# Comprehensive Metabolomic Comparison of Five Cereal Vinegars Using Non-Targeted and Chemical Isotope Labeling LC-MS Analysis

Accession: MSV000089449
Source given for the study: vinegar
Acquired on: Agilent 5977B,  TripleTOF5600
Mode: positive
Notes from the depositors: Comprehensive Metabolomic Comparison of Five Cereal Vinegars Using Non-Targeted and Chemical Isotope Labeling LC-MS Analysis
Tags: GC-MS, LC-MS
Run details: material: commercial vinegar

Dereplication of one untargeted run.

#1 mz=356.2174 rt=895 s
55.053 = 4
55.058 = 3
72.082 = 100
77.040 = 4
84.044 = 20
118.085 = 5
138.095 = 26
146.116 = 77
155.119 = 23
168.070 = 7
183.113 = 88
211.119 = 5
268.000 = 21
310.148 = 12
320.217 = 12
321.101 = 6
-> The ion is C17H30N3O5+. Confidence 0.96.
Peaks: 72.082 C4H10N+; 77.040 C6H5+; 84.044 C4H6NO+; 155.119 C8H15N2O+; 183.113 C9H15N2O2+ (loss of C8H15NO3)

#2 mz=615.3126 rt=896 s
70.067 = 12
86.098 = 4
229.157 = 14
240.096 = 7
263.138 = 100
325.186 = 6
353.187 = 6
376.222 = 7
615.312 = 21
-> Likely formula C30H42N6O8 ([M+H]+, ion C30H43N6O8+). Confidence 0.92.
Peaks: 229.157 C14H19N3+•; 353.187 C21H25N2O3+; 615.312 C30H43N6O8+ precursor

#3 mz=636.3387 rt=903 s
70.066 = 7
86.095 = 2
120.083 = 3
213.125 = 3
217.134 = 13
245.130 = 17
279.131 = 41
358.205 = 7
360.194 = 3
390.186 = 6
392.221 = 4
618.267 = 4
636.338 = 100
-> Likely formula C34H45N5O7 ([M+H]+, ion C34H46N5O7+). Class: Polypeptides. Confidence 0.91.
Peaks: 70.066 C4H8N+; 213.125 C10H17N2O3+; 217.134 C13H17N2O+; 245.130 C14H17N2O2+; 279.131 C9H19N4O6+; 358.205 C22H24N5+; 390.186 C25H26O4+•; 636.338 C34H46N5O7+ precursor

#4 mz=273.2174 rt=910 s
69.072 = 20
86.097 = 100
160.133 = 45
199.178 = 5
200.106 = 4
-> Likely formula C14H28N2O3 ([M+H]+, ion C14H29N2O3+). Class: Carboxylic acids and derivatives. Confidence 0.99.
Peaks: 86.097 C5H12N+ (loss of C9H17NO3); 160.133 C8H18NO2+ (loss of C6H11NO)

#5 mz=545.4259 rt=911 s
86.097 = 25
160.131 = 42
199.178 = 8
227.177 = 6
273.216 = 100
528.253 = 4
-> The ion is C28H57N4O6+. Class: Carboxylic acids and derivatives. Confidence 0.97.
Peaks: 86.097 C5H12N+; 227.177 C12H23N2O2+; 273.216 C14H29N2O3+

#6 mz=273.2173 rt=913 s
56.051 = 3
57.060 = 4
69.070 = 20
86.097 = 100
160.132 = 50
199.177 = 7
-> Likely formula C14H28N2O3 ([M+H]+, ion C14H29N2O3+). Class: Carboxylic acids and derivatives. Confidence 0.99.
Peaks: 69.070 C5H9+; 86.097 C5H12N+ (loss of C9H17NO3); 160.132 C8H18NO2+ (loss of C6H11NO)

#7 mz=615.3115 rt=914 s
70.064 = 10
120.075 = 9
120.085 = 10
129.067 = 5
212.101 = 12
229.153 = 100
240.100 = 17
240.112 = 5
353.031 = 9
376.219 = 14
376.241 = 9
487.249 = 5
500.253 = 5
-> Likely formula C30H42N6O8 ([M+H]+, ion C30H43N6O8+). Confidence 0.91.
Structure candidates for C30H42N6O8 [M+H]+, most likely first: CC(C)CC(NC(=O)C1CCCN1C(=O)C(Cc1ccccc1)NC(=O)C(CCC(N)=O)NC(=O)C1CCC(=O)N1)C(=O)O (in silico) (0.06); CCC(C)C(NC(=O)C1CCCN1C(=O)C(Cc1ccccc1)NC(=O)C(CCC(N)=O)NC(=O)C1CCC(=O)N1)C(=O)O (in silico) (0.05); other (0.89)
Peaks: 376.219 C15H30N5O6+; 376.241 C24H30N3O+; 500.253 C25H34N5O6+ (loss of C5H9NO2)

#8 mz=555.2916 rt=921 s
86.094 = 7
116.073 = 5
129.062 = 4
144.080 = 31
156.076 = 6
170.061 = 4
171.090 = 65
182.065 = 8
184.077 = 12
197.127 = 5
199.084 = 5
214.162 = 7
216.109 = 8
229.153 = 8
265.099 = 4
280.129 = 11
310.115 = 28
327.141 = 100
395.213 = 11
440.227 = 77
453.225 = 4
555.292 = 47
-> Likely formula C28H38N6O6 ([M+H]+, ion C28H39N6O6+). Confidence 0.98.
Peaks: 144.080 C10H10N+; 156.076 C6H10N3O2+; 170.061 C11H8NO+; 182.065 C5H12NO6+; 184.077 C12H10NO+; 216.109 C7H14N5O3+; 265.099 C16H13N2O2+; 280.129 C13H18N3O4+; 310.115 C12H16N5O5+; 327.141 C12H19N6O5+; 440.227 C23H30N5O4+ (loss of C5H9NO2); 555.292 C28H39N6O6+ precursor

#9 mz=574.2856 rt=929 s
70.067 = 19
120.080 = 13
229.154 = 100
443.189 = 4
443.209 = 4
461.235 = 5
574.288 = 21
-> Likely formula C28H39N5O8 ([M+H]+, ion C28H40N5O8+). Confidence 0.91.
Peaks: 120.080 C8H10N+; 229.154 C11H21N2O3+; 574.288 C28H40N5O8+ precursor

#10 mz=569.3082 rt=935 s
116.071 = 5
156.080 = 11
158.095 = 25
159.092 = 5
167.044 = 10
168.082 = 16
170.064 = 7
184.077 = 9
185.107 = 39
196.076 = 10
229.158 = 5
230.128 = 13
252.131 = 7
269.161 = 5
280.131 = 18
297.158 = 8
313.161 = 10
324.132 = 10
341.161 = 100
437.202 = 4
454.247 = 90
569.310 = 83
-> Likely formula C29H40N6O6 ([M+H]+, ion C29H41N6O6+). Confidence 0.97.
Peaks: 116.071 C5H10NO2+; 156.080 C11H10N+; 159.092 C10H11N2+; 168.082 C12H10N+; 184.077 C12H10NO+; 185.107 C12H13N2+; 196.076 C13H10NO+; 252.131 C7H18N5O5+; 269.161 C12H21N4O3+; 324.132 C13H18N5O5+; 341.161 C18H21N4O3+; 454.247 C24H32N5O4+ (loss of C5H9NO2); 569.310 C29H41N6O6+ precursor

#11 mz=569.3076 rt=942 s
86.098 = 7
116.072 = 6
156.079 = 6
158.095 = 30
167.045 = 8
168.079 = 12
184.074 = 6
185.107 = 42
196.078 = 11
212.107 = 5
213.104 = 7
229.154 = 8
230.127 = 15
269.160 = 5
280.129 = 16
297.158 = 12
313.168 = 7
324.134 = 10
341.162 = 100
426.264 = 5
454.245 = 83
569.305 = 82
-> Likely formula C29H40N6O6 ([M+H]+, ion C29H41N6O6+). Confidence 0.97.
Peaks: 116.072 C5H10NO2+; 167.045 C7H7N2O3+; 168.079 C9H12O3+•; 185.107 C12H13N2+; 212.107 C14H14NO+; 213.104 C13H13N2O+; 229.154 C11H21N2O3+; 269.160 C12H21N4O3+; 280.129 C13H18N3O4+; 324.134 C18H18N3O3+; 341.162 C18H21N4O3+; 454.245 C24H32N5O4+ (loss of C5H9NO2); 569.305 C29H41N6O6+ precursor

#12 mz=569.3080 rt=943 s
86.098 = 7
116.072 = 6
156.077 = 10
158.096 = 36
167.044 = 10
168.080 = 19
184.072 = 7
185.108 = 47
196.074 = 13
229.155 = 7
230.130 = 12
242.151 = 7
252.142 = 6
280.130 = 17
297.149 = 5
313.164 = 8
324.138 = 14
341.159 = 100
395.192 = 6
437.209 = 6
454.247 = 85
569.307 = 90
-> Likely formula C29H40N6O6 ([M+H]+, ion C29H41N6O6+). Confidence 0.97.
Peaks: 86.098 C5H12N+; 116.072 C5H10NO2+; 156.077 C6H10N3O2+; 158.096 C11H12N+; 167.044 C7H7N2O3+; 168.080 C12H10N+; 184.072 C7H10N3O3+; 185.108 C12H13N2+; 229.155 C11H21N2O3+; 242.151 C11H20N3O3+; 280.130 C13H18N3O4+; 297.149 C19H21O3+; 324.138 C20H20O4+•; 395.192 C18H27N4O6+ (loss of C11H14N2); 454.247 C24H32N5O4+ (loss of C5H9NO2); 569.307 C29H41N6O6+ precursor

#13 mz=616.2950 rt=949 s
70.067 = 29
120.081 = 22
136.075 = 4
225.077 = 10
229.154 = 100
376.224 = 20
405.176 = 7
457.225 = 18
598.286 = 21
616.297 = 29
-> Likely formula C30H41N5O9 ([M+H]+, ion C30H42N5O9+). Confidence 0.92.
Structure candidates for C30H41N5O9 [M+H]+, most likely first: CCC(C)C(NC(=O)C1CCCN1C(=O)C(Cc1ccccc1)NC(=O)C(CCC(=O)O)NC(=O)C1CCC(=O)N1)C(=O)O (in silico) (0.12); CC(C)CC(NC(=O)C1CCCN1C(=O)C(Cc1ccccc1)NC(=O)C(CCC(=O)O)NC(=O)C1CCC(=O)N1)C(=O)O (in silico) (0.09); other (0.79)
Peaks: 120.081 C8H10N+; 229.154 C11H21N2O3+; 376.224 C20H30N3O4+; 405.176 C19H25N4O6+; 598.286 C30H40N5O8+ (loss of H2O); 616.297 C30H42N5O9+ precursor

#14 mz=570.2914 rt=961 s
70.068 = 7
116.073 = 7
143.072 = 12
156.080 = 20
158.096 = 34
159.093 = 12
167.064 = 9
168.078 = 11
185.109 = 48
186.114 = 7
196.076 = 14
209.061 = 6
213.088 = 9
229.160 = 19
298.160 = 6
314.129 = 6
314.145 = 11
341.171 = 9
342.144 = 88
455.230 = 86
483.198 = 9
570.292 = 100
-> Likely formula C29H39N5O7 ([M+H]+, ion C29H40N5O7+). Confidence 0.94.
Peaks: 156.080 C11H10N+; 158.096 C11H12N+; 196.076 C13H10NO+; 209.061 C14H9O2+; 213.088 C9H13N2O4+; 229.160 C16H21O+; 314.145 C12H20N5O5+; 341.171 C16H25N2O6+; 342.144 C18H20N3O4+; 455.230 C24H31N4O5+ (loss of C5H9NO2); 483.198 C25H29N3O7+•; 570.292 C29H40N5O7+ precursor

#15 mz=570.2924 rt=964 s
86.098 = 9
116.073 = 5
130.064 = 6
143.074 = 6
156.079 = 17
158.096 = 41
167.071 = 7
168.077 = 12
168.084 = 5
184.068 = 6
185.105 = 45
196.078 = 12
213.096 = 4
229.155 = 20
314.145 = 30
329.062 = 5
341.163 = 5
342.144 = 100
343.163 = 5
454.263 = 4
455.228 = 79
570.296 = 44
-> Likely formula C29H39N5O7 ([M+H]+, ion C29H40N5O7+). Confidence 0.97.
Peaks: 86.098 C5H12N+; 158.096 C11H12N+; 167.071 C9H11O3+; 168.077 C7H10N3O2+; 213.096 C7H17O7+; 229.155 C11H21N2O3+; 314.145 C12H20N5O5+; 342.144 C18H20N3O4+; 343.163 C14H23N4O6+; 455.228 C24H31N4O5+ (loss of C5H9NO2); 570.296 C29H40N5O7+ precursor

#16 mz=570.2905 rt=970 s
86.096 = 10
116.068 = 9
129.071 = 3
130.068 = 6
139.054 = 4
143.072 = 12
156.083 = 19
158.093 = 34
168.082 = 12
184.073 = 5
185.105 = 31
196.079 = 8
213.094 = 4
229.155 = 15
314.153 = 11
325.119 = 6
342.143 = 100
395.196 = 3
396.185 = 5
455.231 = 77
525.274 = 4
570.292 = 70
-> Likely formula C29H39N5O7 ([M+H]+, ion C29H40N5O7+). Confidence 0.97.
Peaks: 86.096 C5H12N+; 143.072 C10H9N+•; 158.093 C6H12N3O2+; 184.073 C7H10N3O3+; 229.155 C11H21N2O3+; 325.119 C18H17N2O4+; 455.231 C24H31N4O5+ (loss of C5H9NO2); 570.292 C29H40N5O7+ precursor

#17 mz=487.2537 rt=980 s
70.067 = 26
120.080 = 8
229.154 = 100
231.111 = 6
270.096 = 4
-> Likely formula C25H34N4O6 ([M+H]+, ion C25H35N4O6+). Confidence 0.93.
Structure candidates for C25H34N4O6 [M+H]+, most likely first: CCC(C)C(NC(=O)C1CCCN1C(=O)C(Cc1ccccc1)NC(=O)C1CCC(=O)N1)C(=O)O (in silico) (0.07); CC(C)CC(NC(=O)C1CCCN1C(=O)C(Cc1ccccc1)NC(=O)C1CCC(=O)N1)C(=O)O (in silico) (0.06); other (0.87)
Peaks: 120.080 C8H10N+; 229.154 C11H21N2O3+

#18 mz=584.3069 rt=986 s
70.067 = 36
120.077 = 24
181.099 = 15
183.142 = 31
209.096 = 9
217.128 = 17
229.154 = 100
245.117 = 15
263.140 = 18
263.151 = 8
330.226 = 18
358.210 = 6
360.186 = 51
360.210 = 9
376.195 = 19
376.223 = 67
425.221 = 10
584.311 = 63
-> Likely formula C30H41N5O7 ([M+H]+, ion C30H42N5O7+). Class: Polypeptides. Confidence 0.95.
Peaks: 120.077 C3H10N3O2+; 181.099 C9H13N2O2+; 209.096 C15H13O+; 245.117 C15H17O3+; 263.140 C14H19N2O3+; 358.210 C15H28N5O5+; 360.186 C14H26N5O6+; 360.210 C23H26N3O+; 376.223 C20H30N3O4+; 584.311 C30H42N5O7+ precursor

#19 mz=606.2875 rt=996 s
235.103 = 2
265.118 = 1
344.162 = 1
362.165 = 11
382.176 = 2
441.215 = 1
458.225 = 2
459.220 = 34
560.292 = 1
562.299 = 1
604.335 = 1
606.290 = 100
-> Likely formula C30H41N5O7 ([M+Na]+, ion C30H41N5NaO7+). Class: Polypeptides. Confidence 0.94.
Peaks: 362.165 C11H25N5NaO7+; 458.225 C22H33N3NaO6+ (loss of C8H8N2O); 606.290 C30H41N5NaO7+ precursor

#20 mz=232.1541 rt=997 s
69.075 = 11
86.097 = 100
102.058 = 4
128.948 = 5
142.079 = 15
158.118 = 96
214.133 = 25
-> The ion is C11H22NO4+. Class: Carboxylic acids and derivatives. Confidence 0.99.
Peaks: 86.097 C5H12N+ (loss of C6H10O4); 142.079 C11H10+•; 158.118 C8H16NO2+ (loss of C3H6O2)

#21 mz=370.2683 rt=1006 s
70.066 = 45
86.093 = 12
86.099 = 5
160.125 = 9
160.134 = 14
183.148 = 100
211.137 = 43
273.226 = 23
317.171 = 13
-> Likely formula C19H35N3O4 ([M+H]+, ion C19H36N3O4+). Confidence 0.94.
Peaks: 70.066 C4H8N+; 160.134 C8H18NO2+; 183.148 C10H19N2O+ (loss of C9H17NO3)

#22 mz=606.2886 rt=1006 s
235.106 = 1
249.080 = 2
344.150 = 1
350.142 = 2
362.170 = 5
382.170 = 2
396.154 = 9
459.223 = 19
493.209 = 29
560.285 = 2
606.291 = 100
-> Likely formula C30H41N5O7 ([M+Na]+, ion C30H41N5NaO7+). Confidence 0.97.
Peaks: 235.106 C10H16N2NaO3+; 249.080 C5H14N4NaO6+; 350.142 C13H21N5NaO5+; 382.170 C14H25N5NaO6+; 560.285 C29H39N5NaO5+ (loss of CH2O2); 606.291 C30H41N5NaO7+ precursor

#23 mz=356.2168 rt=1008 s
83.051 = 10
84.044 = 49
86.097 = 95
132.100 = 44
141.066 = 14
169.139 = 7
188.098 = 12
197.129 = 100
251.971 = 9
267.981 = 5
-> The ion is C17H30N3O5+. Confidence 1.00.
Peaks: 84.044 C4H6NO+; 86.097 C5H12N+; 141.066 C6H9N2O2+; 197.129 C10H17N2O2+ (loss of C7H13NO3)

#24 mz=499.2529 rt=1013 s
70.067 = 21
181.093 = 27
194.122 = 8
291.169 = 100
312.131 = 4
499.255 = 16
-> Likely formula C26H34N4O6 ([M+H]+, ion C26H35N4O6+). Confidence 0.93.
Structure candidates for C26H34N4O6 [M+H]+, most likely first: CCOC(=O)C(Cc1ccccc1)NC(=O)C1CCCN1C(=O)C1CCCN1C(=O)C1CCC(=O)N1 (in silico) (0.10); other (0.90)
Peaks: 181.093 C4H13N4O4+; 291.169 C16H23N2O3+; 499.255 C26H35N4O6+ precursor

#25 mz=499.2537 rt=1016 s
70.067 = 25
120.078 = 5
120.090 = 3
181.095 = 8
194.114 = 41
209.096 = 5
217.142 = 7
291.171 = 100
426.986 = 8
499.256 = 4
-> Likely formula C26H34N4O6 ([M+H]+, ion C26H35N4O6+). Confidence 0.91.
Structure candidates for C26H34N4O6 [M+H]+, most likely first: CCOC(=O)C(Cc1ccccc1)NC(=O)C1CCCN1C(=O)C1CCCN1C(=O)C1CCC(=O)N1 (in silico) (0.10); other (0.90)
Peaks: 194.114 C6H16N3O4+; 209.096 C15H13O+; 291.171 C16H23N2O3+; 499.256 C26H35N4O6+ precursor
